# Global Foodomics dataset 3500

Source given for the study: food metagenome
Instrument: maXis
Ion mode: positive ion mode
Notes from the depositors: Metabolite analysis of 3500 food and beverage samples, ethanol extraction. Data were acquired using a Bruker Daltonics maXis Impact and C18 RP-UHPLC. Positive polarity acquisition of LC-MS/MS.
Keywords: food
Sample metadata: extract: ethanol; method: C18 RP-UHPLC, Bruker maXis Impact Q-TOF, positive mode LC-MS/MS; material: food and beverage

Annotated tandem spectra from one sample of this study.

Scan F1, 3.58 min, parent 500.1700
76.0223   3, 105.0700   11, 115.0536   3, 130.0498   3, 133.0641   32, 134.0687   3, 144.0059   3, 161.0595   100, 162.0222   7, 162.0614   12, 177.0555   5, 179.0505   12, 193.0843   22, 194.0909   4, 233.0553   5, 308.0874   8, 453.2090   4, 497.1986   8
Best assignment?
C21H30N3O9S+; most likely C21H29N3O9S as [M+H]+. No structure assigned. Likely class: Carboxylic acids and derivatives.
Candidates for C21H29N3O9S [M+H]+, with the chance of each: S-sinapylglutathione, COc1cc(C=CCSCC(NC(=O)CCC(N)C(=O)O)C(=O)NCC(=O)O)cc(OC)c1O (0.43); sinapyl-glutathione, COc1cc(C=CCNC(CCC(=O)NC(CS)C(=O)NCC(=O)O)C(=O)O)cc(OC)c1O (0.06); something else (0.51)

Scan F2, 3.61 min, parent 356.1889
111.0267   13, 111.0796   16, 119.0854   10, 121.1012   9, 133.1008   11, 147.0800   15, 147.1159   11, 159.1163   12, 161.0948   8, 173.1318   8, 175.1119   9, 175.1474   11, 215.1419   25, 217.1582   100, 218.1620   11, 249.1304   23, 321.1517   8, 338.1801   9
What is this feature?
Ion formula C18H30NO4S+; adduct and structure open.

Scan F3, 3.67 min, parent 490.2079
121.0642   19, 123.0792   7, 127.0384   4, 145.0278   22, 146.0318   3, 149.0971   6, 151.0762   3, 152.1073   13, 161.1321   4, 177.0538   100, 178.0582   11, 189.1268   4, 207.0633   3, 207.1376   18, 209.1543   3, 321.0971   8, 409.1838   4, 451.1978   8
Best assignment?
C25H32NO9+; most likely C25H31NO9 as [M+H]+. No structure assigned.
Candidates for C25H31NO9 [M+H]+, with the chance of each: CNCCc1ccc(OC2OC(COC(=O)C=Cc3ccc(O)c(OC)c3)C(O)C(O)C2O)cc1 (in silico) (0.23); something else (0.77)

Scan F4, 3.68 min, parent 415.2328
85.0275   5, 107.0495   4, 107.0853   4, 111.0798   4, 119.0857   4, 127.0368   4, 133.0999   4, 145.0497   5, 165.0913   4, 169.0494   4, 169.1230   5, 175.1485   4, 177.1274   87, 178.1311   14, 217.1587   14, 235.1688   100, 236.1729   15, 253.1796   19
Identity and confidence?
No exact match. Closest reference: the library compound, CC(=O)CCC1=C(C)C(OC2OC(CO)C(O)C(O)C2O)C(O)CC1(C)C ([M+H-H2O]+ 371.2064), shifted by +44.0262 (+C2H4O). That gives C21H35O8+. The scaffold is a hypothesis.

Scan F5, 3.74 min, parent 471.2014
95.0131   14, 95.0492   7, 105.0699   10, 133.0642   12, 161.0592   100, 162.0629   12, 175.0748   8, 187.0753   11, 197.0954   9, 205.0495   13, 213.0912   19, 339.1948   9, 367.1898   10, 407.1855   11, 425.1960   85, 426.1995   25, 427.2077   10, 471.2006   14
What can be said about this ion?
Tentative: Limonin (C26H30O8, [M+H]+), CC1(C)OC2CC(=O)OCC23C1CC(=O)C1(C)C3CCC2(C)C(c3ccoc3)OC(=O)C3OC321, or a close isomer. Belongs to Lipids and lipid-like molecules > Prenol lipids.

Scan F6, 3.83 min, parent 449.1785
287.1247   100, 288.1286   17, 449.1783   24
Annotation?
C21H30NaO9+; most likely C21H30O9 as [M+Na]+. No structure assigned.

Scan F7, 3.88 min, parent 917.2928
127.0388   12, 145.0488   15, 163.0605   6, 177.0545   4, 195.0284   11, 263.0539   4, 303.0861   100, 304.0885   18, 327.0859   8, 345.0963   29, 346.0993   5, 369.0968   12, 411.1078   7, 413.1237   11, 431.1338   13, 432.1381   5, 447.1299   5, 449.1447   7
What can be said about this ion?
Ion formula C40H53O24+; adduct and structure open.

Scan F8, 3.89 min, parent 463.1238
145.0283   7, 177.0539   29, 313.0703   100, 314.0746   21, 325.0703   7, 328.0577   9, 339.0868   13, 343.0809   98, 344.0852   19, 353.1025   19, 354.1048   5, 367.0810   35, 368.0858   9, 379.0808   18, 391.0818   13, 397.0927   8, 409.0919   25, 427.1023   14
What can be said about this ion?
Ion formula C22H23O11+; adduct and structure open. Likely class: Flavonoids.

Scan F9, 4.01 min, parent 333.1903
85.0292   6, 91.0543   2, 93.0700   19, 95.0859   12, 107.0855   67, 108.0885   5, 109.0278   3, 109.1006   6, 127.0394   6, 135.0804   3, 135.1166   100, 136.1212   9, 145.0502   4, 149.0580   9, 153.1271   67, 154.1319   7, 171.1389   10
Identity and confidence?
C16H29O7+; most likely C16H28O7 as [M+H]+. No structure assigned. Likely class: Prenol lipids.

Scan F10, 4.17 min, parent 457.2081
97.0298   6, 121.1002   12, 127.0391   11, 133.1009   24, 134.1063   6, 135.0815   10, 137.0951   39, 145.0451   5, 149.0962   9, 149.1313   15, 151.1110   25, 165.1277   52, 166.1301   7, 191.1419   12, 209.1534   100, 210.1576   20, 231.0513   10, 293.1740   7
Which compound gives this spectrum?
C22H33O10+; most likely C22H32O10 as [M+H]+. No structure assigned. Likely class: Fatty Acyls.
Candidates for C22H32O10 [M+H]+, with the chance of each: CC1=CC(=O)CC(C)(C)C1C=CC(C)OC1OC(COC(=O)CC(=O)O)C(O)C(O)C1O (in silico) (0.15); something else (0.85)

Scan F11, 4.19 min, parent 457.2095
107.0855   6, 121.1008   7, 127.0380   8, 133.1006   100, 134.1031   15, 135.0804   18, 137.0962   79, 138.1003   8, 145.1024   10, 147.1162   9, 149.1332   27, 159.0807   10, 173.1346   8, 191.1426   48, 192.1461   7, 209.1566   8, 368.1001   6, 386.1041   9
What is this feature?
C22H33O10+; most likely C22H32O10 as [M+H]+. No structure assigned. Likely class: Fatty Acyls.
Candidates for C22H32O10 [M+H]+, with the chance of each: CC1=CC(=O)CC(C)(C)C1C=CC(C)OC1OC(COC(=O)CC(=O)O)C(O)C(O)C1O (in silico) (0.21); something else (0.79)

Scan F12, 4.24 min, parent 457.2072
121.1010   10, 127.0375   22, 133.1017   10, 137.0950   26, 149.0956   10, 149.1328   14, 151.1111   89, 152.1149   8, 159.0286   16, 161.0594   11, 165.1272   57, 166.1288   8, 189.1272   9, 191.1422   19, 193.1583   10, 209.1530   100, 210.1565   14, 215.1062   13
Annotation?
Ion formula C22H33O10+; adduct and structure open.

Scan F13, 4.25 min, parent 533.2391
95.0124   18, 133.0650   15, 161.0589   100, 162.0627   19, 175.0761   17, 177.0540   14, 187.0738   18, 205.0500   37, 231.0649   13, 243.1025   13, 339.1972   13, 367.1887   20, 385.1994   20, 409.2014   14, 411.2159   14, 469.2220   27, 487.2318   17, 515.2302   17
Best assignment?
C28H37O10+; most likely C28H36O10 as [M+H]+. No structure assigned.
Candidates for C28H36O10 [M+H]+, with the chance of each: Nomilinic acid, CC(=O)OC(CC(=O)O)C1(C)C(C(C)(C)O)CC(=O)C2(C)C1CCC1(C)C(c3ccoc3)OC(=O)C3OC312 (0.41); CC(=O)OC1CC(=O)OCC12C(C(C)(C)O)CC(O)C1(C)C2CCC2(C)C(c3ccoc3)OC(=O)C3OC321 (0.03); CC(=O)OC1CC2C(C)(C)OC(=O)CC(O)C2(C)C2C(O)CC3(C)C(c4ccoc4)OC(=O)C4OC43C12C (0.03); CC(=O)OC1CC(=O)OC(C)(C)C2C(O)C(O)C3(C)C(CCC4(C)C(c5ccoc5)OC(=O)C5OC543)C12C (in silico) (0.03); CC(=O)OC(C)(C)C1C(=O)CC2(C)C(CCC3(C)C(c4ccoc4)OC(=O)C4OC432)C1(C)C(O)CC(=O)O (0.03); something else (0.47)

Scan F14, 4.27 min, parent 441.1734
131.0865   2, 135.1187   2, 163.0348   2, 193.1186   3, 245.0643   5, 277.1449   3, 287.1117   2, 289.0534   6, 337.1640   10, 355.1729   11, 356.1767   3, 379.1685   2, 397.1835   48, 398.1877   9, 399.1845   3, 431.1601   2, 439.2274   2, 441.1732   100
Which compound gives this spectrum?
C19H30NaO10+; most likely C19H30O10 as [M+Na]+. No structure assigned.

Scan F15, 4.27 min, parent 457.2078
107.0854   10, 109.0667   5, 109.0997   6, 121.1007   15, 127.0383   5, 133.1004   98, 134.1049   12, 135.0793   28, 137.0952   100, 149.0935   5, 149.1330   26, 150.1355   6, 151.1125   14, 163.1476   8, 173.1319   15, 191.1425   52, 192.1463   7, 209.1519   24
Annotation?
Ion formula C22H33O10+; adduct and structure open. Likely class: Fatty Acyls.

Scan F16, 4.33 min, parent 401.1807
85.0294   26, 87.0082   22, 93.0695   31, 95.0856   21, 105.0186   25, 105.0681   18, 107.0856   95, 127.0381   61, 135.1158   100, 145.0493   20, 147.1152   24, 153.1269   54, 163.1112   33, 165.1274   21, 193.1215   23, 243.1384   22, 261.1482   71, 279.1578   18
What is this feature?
Ion formula C19H29O9+; adduct and structure open.

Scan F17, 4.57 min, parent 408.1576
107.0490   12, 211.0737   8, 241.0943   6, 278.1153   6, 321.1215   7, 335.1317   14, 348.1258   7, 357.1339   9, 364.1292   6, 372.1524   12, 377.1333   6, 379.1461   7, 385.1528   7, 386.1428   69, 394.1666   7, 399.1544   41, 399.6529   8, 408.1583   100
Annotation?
No annotation.

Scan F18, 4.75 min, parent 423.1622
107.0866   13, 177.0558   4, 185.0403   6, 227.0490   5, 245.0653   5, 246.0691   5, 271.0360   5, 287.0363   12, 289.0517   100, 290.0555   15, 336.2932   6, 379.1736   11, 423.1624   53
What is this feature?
C19H28NaO9+; most likely C19H28O9 as [M+Na]+. No structure assigned.

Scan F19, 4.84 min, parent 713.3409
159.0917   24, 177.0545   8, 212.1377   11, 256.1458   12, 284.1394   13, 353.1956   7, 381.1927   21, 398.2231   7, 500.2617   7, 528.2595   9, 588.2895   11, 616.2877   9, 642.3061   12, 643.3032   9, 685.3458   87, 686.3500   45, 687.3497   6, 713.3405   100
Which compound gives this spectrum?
C37H45N8O7+; most likely C37H44N8O7 as [M+H]+. No structure assigned. Likely class: Carboxylic acids and derivatives.
Candidates for C37H44N8O7 [M+H]+, with the chance of each: CC1NC(=O)CNC(=O)CNC(=O)C(Cc2ccccc2)NC(=O)C(Cc2c[nH]c3ccccc23)NC(=O)C2CCCN2C(=O)C2CCCN2C1=O (in silico) (0.21); something else (0.79)

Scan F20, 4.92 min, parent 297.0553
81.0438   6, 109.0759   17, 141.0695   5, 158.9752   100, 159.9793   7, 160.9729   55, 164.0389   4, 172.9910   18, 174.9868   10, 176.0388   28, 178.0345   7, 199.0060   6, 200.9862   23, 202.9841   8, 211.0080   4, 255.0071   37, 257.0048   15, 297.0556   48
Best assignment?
Level 2: imazalil | C14H14Cl2N2O | [M+H]+ | C=CCOC(Cn1ccnc1)c1ccc(Cl)cc1Cl

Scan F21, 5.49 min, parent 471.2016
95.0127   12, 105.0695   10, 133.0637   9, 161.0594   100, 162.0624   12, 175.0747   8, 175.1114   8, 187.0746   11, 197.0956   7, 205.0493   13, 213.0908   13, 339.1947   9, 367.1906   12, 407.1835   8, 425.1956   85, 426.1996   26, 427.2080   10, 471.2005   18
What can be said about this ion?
Formula C26H30O8, ion [M+H]+. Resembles Limonin (CC1(C)OC2CC(=O)OCC23C1CC(=O)C1(C)C3CCC2(C)C(c3ccoc3)OC(=O)C3OC321) but not peak for peak; possibly an isomer. Belongs to Lipids and lipid-like molecules / Prenol lipids.

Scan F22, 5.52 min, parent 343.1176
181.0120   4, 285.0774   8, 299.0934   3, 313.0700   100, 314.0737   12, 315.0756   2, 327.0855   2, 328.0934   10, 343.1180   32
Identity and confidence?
Neutral formula C19H18O6 ([M+H]+); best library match 6-Demethoxytangeretin, SMILES c1(OC)cc(OC)c(OC)c2oc(-c3ccc(OC)cc3)cc(=O)c12. Class: Phenylpropanoids and polyketides > Flavonoids.

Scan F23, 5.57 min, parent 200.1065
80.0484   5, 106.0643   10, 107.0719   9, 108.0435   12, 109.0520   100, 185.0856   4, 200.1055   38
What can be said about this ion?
C13H14NO+; most likely C13H13NO as [M+H]+. No structure assigned. Likely class: Benzene and substituted derivatives.

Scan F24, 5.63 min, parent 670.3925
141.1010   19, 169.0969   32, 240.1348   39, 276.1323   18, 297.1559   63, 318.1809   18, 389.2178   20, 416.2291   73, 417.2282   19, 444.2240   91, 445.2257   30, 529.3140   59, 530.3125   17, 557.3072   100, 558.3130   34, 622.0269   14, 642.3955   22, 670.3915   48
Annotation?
C34H52N7O7+; most likely C34H51N7O7 as [M+H]+. No structure assigned. Likely class: Carboxylic acids and derivatives.

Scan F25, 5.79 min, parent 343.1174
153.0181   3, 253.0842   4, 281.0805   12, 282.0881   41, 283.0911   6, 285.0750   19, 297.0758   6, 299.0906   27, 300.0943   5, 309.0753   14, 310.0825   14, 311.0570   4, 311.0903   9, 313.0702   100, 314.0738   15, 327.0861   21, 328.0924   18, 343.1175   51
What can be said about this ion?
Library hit: Scutellarein tetramethyl ether; C19H18O6; [M+H]+; COc1ccc(-c2cc(=O)c3c(OC)c(OC)c(OC)cc3o2)cc1. (Flavonoids)

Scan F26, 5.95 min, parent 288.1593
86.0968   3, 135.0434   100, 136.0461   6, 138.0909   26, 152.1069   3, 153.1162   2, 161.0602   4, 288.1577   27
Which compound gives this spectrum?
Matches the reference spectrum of Piperanine. Formula C17H21NO3, ion [M+H]+, structure O=C(C=CCCc1ccc2c(c1)OCO2)N1CCCCC1.

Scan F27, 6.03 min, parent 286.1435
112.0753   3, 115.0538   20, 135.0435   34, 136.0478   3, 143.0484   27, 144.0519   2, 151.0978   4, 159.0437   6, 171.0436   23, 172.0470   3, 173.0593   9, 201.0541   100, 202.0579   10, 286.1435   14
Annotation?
Neutral formula C17H19NO3 ([M+H]+); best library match Piperine, SMILES O=C(C=CC=Cc1ccc2c(c1)OCO2)N1CCCCC1. Class: Alkaloids and derivatives.

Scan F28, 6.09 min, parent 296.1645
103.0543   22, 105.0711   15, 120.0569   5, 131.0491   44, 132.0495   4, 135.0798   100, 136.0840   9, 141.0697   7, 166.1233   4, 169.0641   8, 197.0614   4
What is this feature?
Ion formula C19H22NO2+; adduct and structure open. Likely class: Cinnamic acids and derivatives.

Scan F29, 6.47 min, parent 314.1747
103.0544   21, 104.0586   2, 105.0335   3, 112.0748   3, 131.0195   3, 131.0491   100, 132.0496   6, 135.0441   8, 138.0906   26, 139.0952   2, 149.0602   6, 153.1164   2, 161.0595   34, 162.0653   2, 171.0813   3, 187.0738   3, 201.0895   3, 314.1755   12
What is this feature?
Ion formula C19H24NO3+; adduct and structure open. Likely class: Benzodioxoles.
